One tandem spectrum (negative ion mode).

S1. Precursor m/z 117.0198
strong (>30%): 73.0297 [C3H5O2- (loss of CO2)]
medium (5-30%): 117.0202 [C4H5O4- precursor] 53.9371 104.1366
Call: The ion is C4H5O4-. It comes off at 644 s. Energy setting: 37.

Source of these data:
Organism: Mus musculus
Acquired on: Thermo Q Exactive Plus Orbitrap
Study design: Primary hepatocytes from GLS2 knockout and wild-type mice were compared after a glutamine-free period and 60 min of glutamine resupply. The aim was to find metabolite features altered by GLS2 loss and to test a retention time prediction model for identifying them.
Preparation in this study: Hepatocytes extracted on dry ice with 80:20 methanol:water, dried, reconstituted in acetonitrile:methanol:water; mixed mode HILICpak VT50 2D column, Q Exactive Plus, negative ESI, full MS 65-975 m/z.
This injection: genotype: wild type; time: 60 min after glutamine; treatment: 5 mM glutamine resupply after glutamine-free medium; material: primary hepatocytes
Project: GLS2KO vs WT mouse hepatocytes
